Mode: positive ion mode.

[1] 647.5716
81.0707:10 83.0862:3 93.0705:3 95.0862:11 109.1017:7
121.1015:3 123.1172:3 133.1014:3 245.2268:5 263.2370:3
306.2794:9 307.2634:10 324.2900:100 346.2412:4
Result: Composition C40H75N2O4+; not identified further. Retention time: 586 s.
Peak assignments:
- 81.0707: C6H9+
- 95.0862: C7H11+
- 109.1017: C8H13+
- 245.2268: C18H29+
- 306.2794: C20H36NO+
- 307.2634: C20H35O2+
- 324.2900: C20H38NO2+

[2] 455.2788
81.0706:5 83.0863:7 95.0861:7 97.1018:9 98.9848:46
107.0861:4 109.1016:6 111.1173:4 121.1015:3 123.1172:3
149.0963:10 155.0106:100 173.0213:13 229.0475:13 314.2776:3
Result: Ion C21H44O8P+, likely [M+H]+ of C21H43O8P; structure open. Likely class: Glycerophospholipids. Retention time: 553 s.
Peak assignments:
- 81.0706: C6H9+
- 83.0863: C6H11+
- 95.0861: C7H11+
- 97.1018: C7H13+
- 98.9848: H4O4P+
- 109.1016: C8H13+
- 149.0963: C10H13O+
- 155.0106: C3H8O5P+
- 173.0213: C3H10O6P+
- 229.0475: C6H14O7P+

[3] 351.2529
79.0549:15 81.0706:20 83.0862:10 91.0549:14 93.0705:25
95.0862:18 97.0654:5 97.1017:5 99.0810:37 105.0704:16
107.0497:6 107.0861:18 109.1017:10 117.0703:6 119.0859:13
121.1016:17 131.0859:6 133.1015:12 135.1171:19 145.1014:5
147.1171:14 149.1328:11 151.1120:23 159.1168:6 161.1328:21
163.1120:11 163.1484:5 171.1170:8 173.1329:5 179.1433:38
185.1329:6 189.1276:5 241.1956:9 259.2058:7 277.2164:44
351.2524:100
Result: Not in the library, but it fragments like FA 18:3;O offset by +56.0262 = +C3H4O. So [M+H]+ of C21H34O4. Treat the relationship as a lead only. Retention time: 541 s.
Peak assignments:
- 79.0549: C6H7+
- 81.0706: C6H9+
- 83.0862: C6H11+
- 91.0549: C7H7+
- 93.0705: C7H9+
- 95.0862: C7H11+
- 97.0654: C6H9O+
- 97.1017: C7H13+
- 99.0810: C6H11O+
- 105.0704: C8H9+
- 107.0497: C7H7O+
- 107.0861: C8H11+
- 109.1017: C8H13+
- 119.0859: C9H11+
- 121.1016: C9H13+
- 131.0859: C10H11+
- 133.1015: C10H13+
- 135.1171: C10H15+
- 145.1014: C11H13+
- 147.1171: C11H15+
- 149.1328: C11H17+
- 151.1120: C10H15O+
- 159.1168: C12H15+
- 161.1328: C12H17+
- 163.1120: C11H15O+
- 163.1484: C12H19+
- 179.1433: C12H19O+
- 189.1276: C13H17O+
- 241.1956: C18H25+
- 277.2164: C18H29O2+
- 351.2524: precursor

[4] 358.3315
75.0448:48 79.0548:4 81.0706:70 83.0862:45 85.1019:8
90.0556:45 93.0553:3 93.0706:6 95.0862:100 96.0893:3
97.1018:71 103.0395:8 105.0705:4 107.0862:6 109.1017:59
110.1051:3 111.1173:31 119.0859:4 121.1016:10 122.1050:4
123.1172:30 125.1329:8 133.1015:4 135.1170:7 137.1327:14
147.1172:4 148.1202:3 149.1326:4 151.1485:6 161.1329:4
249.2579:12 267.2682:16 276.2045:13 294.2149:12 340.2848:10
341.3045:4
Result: Composition C21H44NO3+; not identified further. Retention time: 588 s.
Peak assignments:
- 75.0448: C3H7O2+
- 81.0706: C6H9+
- 83.0862: C6H11+
- 85.1019: C6H13+
- 93.0706: C7H9+
- 95.0862: C7H11+
- 97.1018: C7H13+
- 103.0395: C4H7O3+
- 107.0862: C8H11+
- 109.1017: C8H13+
- 111.1173: C8H15+
- 121.1016: C9H13+
- 123.1172: C9H15+
- 125.1329: C9H17+
- 135.1170: C10H15+
- 137.1327: C10H17+
- 149.1326: C11H17+
- 151.1485: C11H19+
- 249.2579: C18H33+
- 267.2682: C18H35O+
- 341.3045: C21H41O3+

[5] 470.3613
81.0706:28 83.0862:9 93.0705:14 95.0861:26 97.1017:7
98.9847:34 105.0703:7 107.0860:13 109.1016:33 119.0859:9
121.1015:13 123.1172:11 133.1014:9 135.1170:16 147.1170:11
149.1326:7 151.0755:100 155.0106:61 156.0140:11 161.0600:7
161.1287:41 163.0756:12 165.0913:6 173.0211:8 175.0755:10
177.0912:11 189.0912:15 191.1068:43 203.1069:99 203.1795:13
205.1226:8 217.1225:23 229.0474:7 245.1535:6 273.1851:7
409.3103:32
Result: Composition C30H48NO3+; not identified further. Retention time: 579 s.
Peak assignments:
- 81.0706: C6H9+
- 83.0862: C6H11+
- 93.0705: C7H9+
- 95.0861: C7H11+
- 97.1017: C7H13+
- 105.0703: C8H9+
- 107.0860: C8H11+
- 109.1016: C8H13+
- 119.0859: C9H11+
- 121.1015: C9H13+
- 123.1172: C9H15+
- 133.1014: C10H13+
- 135.1170: C10H15+
- 147.1170: C11H15+
- 149.1326: C11H17+
- 151.0755: C9H11O2+
- 161.0600: C10H9O2+
- 163.0756: C10H11O2+
- 165.0913: C10H13O2+
- 175.0755: C11H11O2+
- 177.0912: C11H13O2+
- 189.0912: C12H13O2+
- 191.1068: C12H15O2+
- 203.1069: C13H15O2+
- 203.1795: C15H23+
- 205.1226: C13H17O2+
- 217.1225: C14H17O2+
- 245.1535: C16H21O2+
- 273.1851: C18H25O2+
- 409.3103: C28H41O2+

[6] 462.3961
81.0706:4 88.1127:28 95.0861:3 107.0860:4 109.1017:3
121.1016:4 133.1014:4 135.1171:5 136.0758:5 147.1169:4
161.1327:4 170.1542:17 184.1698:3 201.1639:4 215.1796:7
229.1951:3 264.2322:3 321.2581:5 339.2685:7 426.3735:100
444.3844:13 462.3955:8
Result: Ion C29H52NO3+, likely [M+H]+ of C29H51NO3; structure open. Likely class: Steroids and steroid derivatives. Retention time: 569 s.
Peak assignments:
- 88.1127: C5H14N+
- 135.1171: C10H15+
- 136.0758: C8H10NO+
- 147.1169: C11H15+
- 170.1542: C10H20NO+
- 201.1639: C15H21+
- 215.1796: C16H23+
- 426.3735: C29H48NO+
- 444.3844: C29H50NO2+
- 462.3955: precursor

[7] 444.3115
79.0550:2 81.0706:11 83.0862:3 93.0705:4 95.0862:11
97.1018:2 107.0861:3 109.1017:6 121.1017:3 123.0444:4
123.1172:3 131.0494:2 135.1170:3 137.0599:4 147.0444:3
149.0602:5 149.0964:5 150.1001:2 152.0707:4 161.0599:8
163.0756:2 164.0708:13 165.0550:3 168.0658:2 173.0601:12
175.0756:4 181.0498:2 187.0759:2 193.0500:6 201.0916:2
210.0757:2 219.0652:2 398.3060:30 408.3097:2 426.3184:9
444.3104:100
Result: Ion formula probably C27H42NO4+. Retention time: 541 s.
Peak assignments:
- 79.0550: C6H7+
- 81.0706: C6H9+
- 83.0862: C6H11+
- 93.0705: C7H9+
- 95.0862: C7H11+
- 97.1018: C7H13+
- 107.0861: C8H11+
- 109.1017: C8H13+
- 121.1017: C9H13+
- 123.0444: C7H7O2+
- 123.1172: C9H15+
- 131.0494: C9H7O+
- 135.1170: C10H15+
- 137.0599: C8H9O2+
- 147.0444: C9H7O2+
- 149.0602: C9H9O2+
- 149.0964: C10H13O+
- 152.0707: C8H10NO2+
- 161.0599: C10H9O2+
- 163.0756: C10H11O2+
- 164.0708: C9H10NO2+
- 165.0550: C9H9O3+
- 168.0658: C8H10NO3+
- 173.0601: C11H9O2+
- 175.0756: C11H11O2+
- 181.0498: C9H9O4+
- 187.0759: C12H11O2+
- 193.0500: C10H9O4+
- 201.0916: C13H13O2+
- 210.0757: C10H12NO4+
- 219.0652: C12H11O4+
- 398.3060: C26H40NO2+
- 444.3104: precursor

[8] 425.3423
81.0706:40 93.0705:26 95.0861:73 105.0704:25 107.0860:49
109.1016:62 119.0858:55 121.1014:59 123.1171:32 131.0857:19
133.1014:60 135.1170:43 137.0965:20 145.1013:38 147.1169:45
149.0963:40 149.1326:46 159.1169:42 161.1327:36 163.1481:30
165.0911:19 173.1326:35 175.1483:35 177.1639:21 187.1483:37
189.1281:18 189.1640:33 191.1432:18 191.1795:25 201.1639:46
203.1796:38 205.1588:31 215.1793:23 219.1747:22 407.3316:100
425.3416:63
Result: Level 3: related to the [M+H]+ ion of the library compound, CC(=CCCC(C)C1CCC2(C)C3=CCC4C(C)(C)C(=O)CCC4(C)C3CCC12C)C(=O)O, with -CH2O (-30.0106 Da). Ion C29H45O2+, neutral C29H44O2. The link is tentative. Retention time: 604 s.
Peak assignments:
- 81.0706: C6H9+
- 93.0705: C7H9+
- 95.0861: C7H11+
- 105.0704: C8H9+
- 107.0860: C8H11+
- 109.1016: C8H13+
- 119.0858: C9H11+
- 121.1014: C9H13+
- 123.1171: C9H15+
- 131.0857: C10H11+
- 133.1014: C10H13+
- 135.1170: C10H15+
- 145.1013: C11H13+
- 147.1169: C11H15+
- 149.0963: C10H13O+
- 149.1326: C11H17+
- 159.1169: C12H15+
- 161.1327: C12H17+
- 163.1481: C12H19+
- 173.1326: C13H17+
- 175.1483: C13H19+
- 177.1639: C13H21+
- 187.1483: C14H19+
- 189.1640: C14H21+
- 191.1432: C13H19O+
- 201.1639: C15H21+
- 203.1796: C15H23+
- 205.1588: C14H21O+
- 215.1793: C16H23+
- 219.1747: C15H23O+
- 407.3316: C29H43O+
- 425.3416: precursor

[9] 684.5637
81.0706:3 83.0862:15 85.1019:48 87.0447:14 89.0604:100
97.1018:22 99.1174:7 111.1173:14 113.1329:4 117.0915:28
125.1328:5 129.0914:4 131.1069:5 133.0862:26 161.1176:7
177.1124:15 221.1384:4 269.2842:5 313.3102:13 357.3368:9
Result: Ion C36H78NO10+, likely [M+NH4]+ of C36H74O10; structure open. Likely class: Organooxygen compounds. Retention time: 653 s.
Peak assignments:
- 83.0862: C6H11+
- 85.1019: C6H13+
- 87.0447: C4H7O2+
- 97.1018: C7H13+
- 99.1174: C7H15+
- 111.1173: C8H15+
- 113.1329: C8H17+
- 117.0915: C6H13O2+
- 125.1328: C9H17+
- 131.1069: C7H15O2+
- 161.1176: C8H17O3+
- 269.2842: C18H37O+
- 313.3102: C20H41O2+
- 357.3368: C22H45O3+

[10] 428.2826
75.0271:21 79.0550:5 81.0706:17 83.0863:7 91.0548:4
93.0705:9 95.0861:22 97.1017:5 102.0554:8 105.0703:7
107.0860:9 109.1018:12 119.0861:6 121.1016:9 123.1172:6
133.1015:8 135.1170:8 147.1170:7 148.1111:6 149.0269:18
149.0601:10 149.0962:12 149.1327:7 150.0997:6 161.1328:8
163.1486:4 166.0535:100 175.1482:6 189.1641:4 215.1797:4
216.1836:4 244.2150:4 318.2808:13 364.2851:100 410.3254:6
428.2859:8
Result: Ion C23H42NO4S+, likely [M+H]+ of C23H41NO4S; structure open. Likely class: Carboxylic acids and derivatives. Retention time: 566 s.
Peak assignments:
- 75.0271: C3H7S+
- 79.0550: C6H7+
- 81.0706: C6H9+
- 83.0863: C6H11+
- 93.0705: C7H9+
- 95.0861: C7H11+
- 97.1017: C7H13+
- 102.0554: C4H8NO2+
- 105.0703: C8H9+
- 107.0860: C8H11+
- 109.1018: C8H13+
- 119.0861: C9H11+
- 121.1016: C9H13+
- 123.1172: C9H15+
- 133.1015: C10H13+
- 135.1170: C10H15+
- 147.1170: C11H15+
- 149.0269: C5H9O3S+
- 149.0601: C9H9O2+
- 149.0962: C10H13O+
- 149.1327: C11H17+
- 161.1328: C12H17+
- 163.1486: C12H19+
- 166.0535: C5H12NO3S+
- 175.1482: C13H19+
- 215.1797: C16H23+
- 318.2808: C21H36NO+
- 364.2851: C22H38NO3+
- 428.2859: precursor

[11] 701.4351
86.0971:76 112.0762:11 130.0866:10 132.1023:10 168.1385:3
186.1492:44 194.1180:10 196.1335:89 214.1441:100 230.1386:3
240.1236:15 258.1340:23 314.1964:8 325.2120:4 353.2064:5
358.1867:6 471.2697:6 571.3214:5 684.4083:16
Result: Ion C34H61N4O11+, likely [M+NH4]+ of C34H57N3O11; structure open. Likely class: Peptidomimetics. Retention time: 551 s.
Peak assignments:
- 86.0971: C5H12N+
- 112.0762: C6H10NO+
- 130.0866: C6H12NO2+
- 132.1023: C6H14NO2+
- 186.1492: C10H20NO2+
- 194.1180: C11H16NO2+
- 196.1335: C11H18NO2+
- 214.1441: C11H20NO3+
- 240.1236: C12H18NO4+
- 258.1340: C12H20NO5+
- 314.1964: C16H28NO5+
- 353.2064: C18H29N2O5+
- 358.1867: C17H28NO7+
- 471.2697: C23H39N2O8+
- 571.3214: C28H47N2O10+
- 684.4083: C34H58N3O11+
Chance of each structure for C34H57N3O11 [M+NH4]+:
- CCC(C(=O)O)C1C(=O)OC(C(C)C)C(=O)N(C)C(C(C)C)C(=O)OC(C(C)C)C(=O)N(C)C(C(C)C)C(=O)OC(C(C)C)C(=O)N1C (in silico), p=0.06
- CC(C)C1OC(=O)C(C(C)C)N(C)C(=O)C(C(C)C)OC(=O)C(C(C)CC(=O)O)N(C)C(=O)C(C(C)C)OC(=O)C(C(C)C)N(C)C1=O (in silico), p=0.04
- CCC(C(=O)O)C1OC(=O)C(C(C)C)N(C)C(=O)C(C(C)C)OC(=O)C(C(C)C)N(C)C(=O)C(C(C)C)OC(=O)C(C(C)C)N(C)C1=O (in silico), p=0.03
- none of these, p=0.87

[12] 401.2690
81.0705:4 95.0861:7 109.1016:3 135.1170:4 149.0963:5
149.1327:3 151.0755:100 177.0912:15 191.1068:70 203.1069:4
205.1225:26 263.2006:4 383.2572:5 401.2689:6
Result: Composition C25H37O4+; not identified further. Likely class: Prenol lipids. Retention time: 582 s.
Peak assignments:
- 95.0861: C7H11+
- 149.0963: C10H13O+
- 151.0755: C9H11O2+
- 177.0912: C11H13O2+
- 191.1068: C12H15O2+
- 205.1225: C13H17O2+
- 263.2006: C17H27O2+
- 401.2689: precursor

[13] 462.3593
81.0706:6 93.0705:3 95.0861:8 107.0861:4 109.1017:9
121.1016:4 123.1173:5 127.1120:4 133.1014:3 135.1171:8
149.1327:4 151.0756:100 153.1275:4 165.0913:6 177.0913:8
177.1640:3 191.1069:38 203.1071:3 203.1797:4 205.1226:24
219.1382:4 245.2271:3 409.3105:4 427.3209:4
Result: Ion C28H48NO4+, likely [M+NH4]+ of C28H44O4; structure open. Likely class: Prenol lipids. Retention time: 584 s.
Peak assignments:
- 81.0706: C6H9+
- 95.0861: C7H11+
- 109.1017: C8H13+
- 123.1173: C9H15+
- 135.1171: C10H15+
- 151.0756: C9H11O2+
- 153.1275: C10H17O+
- 165.0913: C10H13O2+
- 177.0913: C11H13O2+
- 191.1069: C12H15O2+
- 205.1226: C13H17O2+
- 219.1382: C14H19O2+
- 409.3105: C28H41O2+

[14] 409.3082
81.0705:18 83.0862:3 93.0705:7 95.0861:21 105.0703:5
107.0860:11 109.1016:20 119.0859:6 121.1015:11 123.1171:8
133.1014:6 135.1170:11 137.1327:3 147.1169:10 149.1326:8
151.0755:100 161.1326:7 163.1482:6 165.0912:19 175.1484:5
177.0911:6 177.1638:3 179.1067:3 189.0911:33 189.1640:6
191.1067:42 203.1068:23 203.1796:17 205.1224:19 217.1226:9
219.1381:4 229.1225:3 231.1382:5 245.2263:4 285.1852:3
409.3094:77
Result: Composition C28H41O2+; not identified further. Likely class: Prenol lipids. Retention time: 613 s.
Peak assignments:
- 81.0705: C6H9+
- 93.0705: C7H9+
- 95.0861: C7H11+
- 105.0703: C8H9+
- 107.0860: C8H11+
- 109.1016: C8H13+
- 119.0859: C9H11+
- 121.1015: C9H13+
- 123.1171: C9H15+
- 133.1014: C10H13+
- 135.1170: C10H15+
- 147.1169: C11H15+
- 149.1326: C11H17+
- 151.0755: C9H11O2+
- 161.1326: C12H17+
- 163.1482: C12H19+
- 165.0912: C10H13O2+
- 175.1484: C13H19+
- 177.0911: C11H13O2+
- 189.0911: C12H13O2+
- 189.1640: C14H21+
- 191.1067: C12H15O2+
- 203.1068: C13H15O2+
- 203.1796: C15H23+
- 205.1224: C13H17O2+
- 217.1226: C14H17O2+
- 231.1382: C15H19O2+
- 409.3094: precursor
Chance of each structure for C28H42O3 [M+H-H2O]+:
- 13'-Hydroxy-gamma-tocotrienol, CC(=CCCC(C)=CCCC(C)=CCCC1(C)CCc2cc(O)c(C)c(C)c2O1)CO, p=0.12
- none of these, p=0.88

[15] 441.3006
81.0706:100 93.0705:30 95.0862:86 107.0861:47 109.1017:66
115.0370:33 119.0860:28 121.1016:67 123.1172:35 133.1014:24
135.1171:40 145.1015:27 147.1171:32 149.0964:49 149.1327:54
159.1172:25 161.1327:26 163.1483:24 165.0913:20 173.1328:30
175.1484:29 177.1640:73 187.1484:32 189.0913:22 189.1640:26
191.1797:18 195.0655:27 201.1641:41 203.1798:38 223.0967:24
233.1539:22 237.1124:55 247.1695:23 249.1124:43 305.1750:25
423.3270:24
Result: Composition C28H41O4+; not identified further. Retention time: 571 s.
Peak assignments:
- 81.0706: C6H9+
- 93.0705: C7H9+
- 95.0862: C7H11+
- 107.0861: C8H11+
- 109.1017: C8H13+
- 119.0860: C9H11+
- 121.1016: C9H13+
- 123.1172: C9H15+
- 133.1014: C10H13+
- 135.1171: C10H15+
- 145.1015: C11H13+
- 147.1171: C11H15+
- 149.0964: C10H13O+
- 149.1327: C11H17+
- 159.1172: C12H15+
- 161.1327: C12H17+
- 163.1483: C12H19+
- 165.0913: C10H13O2+
- 173.1328: C13H17+
- 175.1484: C13H19+
- 177.1640: C13H21+
- 187.1484: C14H19+
- 189.0913: C12H13O2+
- 189.1640: C14H21+
- 191.1797: C14H23+
- 195.0655: C10H11O4+
- 201.1641: C15H21+
- 203.1798: C15H23+
- 223.0967: C12H15O4+
- 233.1539: C15H21O2+
- 237.1124: C13H17O4+
- 247.1695: C16H23O2+
- 249.1124: C14H17O4+
- 305.1750: C18H25O4+

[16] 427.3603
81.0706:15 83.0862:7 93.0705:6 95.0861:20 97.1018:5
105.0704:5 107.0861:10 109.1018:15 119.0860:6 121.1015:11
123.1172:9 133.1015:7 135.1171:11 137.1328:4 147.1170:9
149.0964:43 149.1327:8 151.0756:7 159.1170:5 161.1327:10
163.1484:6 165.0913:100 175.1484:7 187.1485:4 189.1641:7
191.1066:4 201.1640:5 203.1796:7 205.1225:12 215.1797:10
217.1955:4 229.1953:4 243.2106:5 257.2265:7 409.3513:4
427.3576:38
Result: Composition C29H47O2+; not identified further. Retention time: 591 s.
Peak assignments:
- 81.0706: C6H9+
- 83.0862: C6H11+
- 93.0705: C7H9+
- 95.0861: C7H11+
- 97.1018: C7H13+
- 105.0704: C8H9+
- 107.0861: C8H11+
- 109.1018: C8H13+
- 119.0860: C9H11+
- 121.1015: C9H13+
- 123.1172: C9H15+
- 133.1015: C10H13+
- 135.1171: C10H15+
- 137.1328: C10H17+
- 147.1170: C11H15+
- 149.0964: C10H13O+
- 149.1327: C11H17+
- 151.0756: C9H11O2+
- 159.1170: C12H15+
- 161.1327: C12H17+
- 163.1484: C12H19+
- 165.0913: C10H13O2+
- 175.1484: C13H19+
- 189.1641: C14H21+
- 201.1640: C15H21+
- 203.1796: C15H23+
- 205.1225: C13H17O2+
- 215.1797: C16H23+
- 243.2106: C18H27+
- 257.2265: C19H29+
- 427.3576: precursor

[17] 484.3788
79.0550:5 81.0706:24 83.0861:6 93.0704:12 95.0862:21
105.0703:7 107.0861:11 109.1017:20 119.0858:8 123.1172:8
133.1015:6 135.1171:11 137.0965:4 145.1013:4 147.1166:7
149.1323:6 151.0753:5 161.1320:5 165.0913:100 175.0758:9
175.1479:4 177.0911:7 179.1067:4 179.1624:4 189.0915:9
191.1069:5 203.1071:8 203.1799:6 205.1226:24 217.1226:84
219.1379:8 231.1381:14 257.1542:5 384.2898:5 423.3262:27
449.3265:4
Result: Ion formula probably C31H50NO3+. Retention time: 589 s.
Peak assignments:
- 79.0550: C6H7+
- 81.0706: C6H9+
- 83.0861: C6H11+
- 93.0704: C7H9+
- 95.0862: C7H11+
- 105.0703: C8H9+
- 107.0861: C8H11+
- 109.1017: C8H13+
- 119.0858: C9H11+
- 123.1172: C9H15+
- 133.1015: C10H13+
- 135.1171: C10H15+
- 147.1166: C11H15+
- 149.1323: C11H17+
- 151.0753: C9H11O2+
- 161.1320: C12H17+
- 165.0913: C10H13O2+
- 175.0758: C11H11O2+
- 175.1479: C13H19+
- 177.0911: C11H13O2+
- 189.0915: C12H13O2+
- 191.1069: C12H15O2+
- 203.1071: C13H15O2+
- 203.1799: C15H23+
- 205.1226: C13H17O2+
- 217.1226: C14H17O2+
- 219.1379: C14H19O2+
- 231.1381: C15H19O2+
- 257.1542: C17H21O2+
- 384.2898: C25H38NO2+
- 423.3262: C29H43O2+

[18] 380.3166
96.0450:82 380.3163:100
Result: Composition C23H42NO3+; not identified further. Retention time: 559 s.
Peak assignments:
- 96.0450: C5H6NO+
- 380.3163: precursor

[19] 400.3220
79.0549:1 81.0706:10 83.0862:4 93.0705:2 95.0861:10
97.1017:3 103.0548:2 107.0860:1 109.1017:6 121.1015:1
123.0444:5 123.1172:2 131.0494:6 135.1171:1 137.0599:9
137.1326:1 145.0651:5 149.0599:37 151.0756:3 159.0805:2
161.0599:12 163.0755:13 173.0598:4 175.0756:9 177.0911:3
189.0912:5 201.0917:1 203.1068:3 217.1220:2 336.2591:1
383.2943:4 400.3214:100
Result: Ion C26H42NO2+; neutral C26H41NO2, RDBE 7; structure open. Retention time: 545 s.
Peak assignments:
- 81.0706: C6H9+
- 83.0862: C6H11+
- 93.0705: C7H9+
- 95.0861: C7H11+
- 97.1017: C7H13+
- 103.0548: C8H7+
- 109.1017: C8H13+
- 123.0444: C7H7O2+
- 123.1172: C9H15+
- 131.0494: C9H7O+
- 137.0599: C8H9O2+
- 145.0651: C10H9O+
- 149.0599: C9H9O2+
- 151.0756: C9H11O2+
- 159.0805: C11H11O+
- 161.0599: C10H9O2+
- 163.0755: C10H11O2+
- 173.0598: C11H9O2+
- 175.0756: C11H11O2+
- 177.0911: C11H13O2+
- 189.0912: C12H13O2+
- 203.1068: C13H15O2+
- 217.1220: C14H17O2+
- 383.2943: C26H39O2+
- 400.3214: precursor

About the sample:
Species: Mus musculus
Instrument: Q Exactive
Study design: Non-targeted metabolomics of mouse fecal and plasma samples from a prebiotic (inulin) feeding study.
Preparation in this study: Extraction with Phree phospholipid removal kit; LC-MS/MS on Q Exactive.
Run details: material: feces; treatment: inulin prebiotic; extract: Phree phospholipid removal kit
Study: Plasma and Fecal Samples
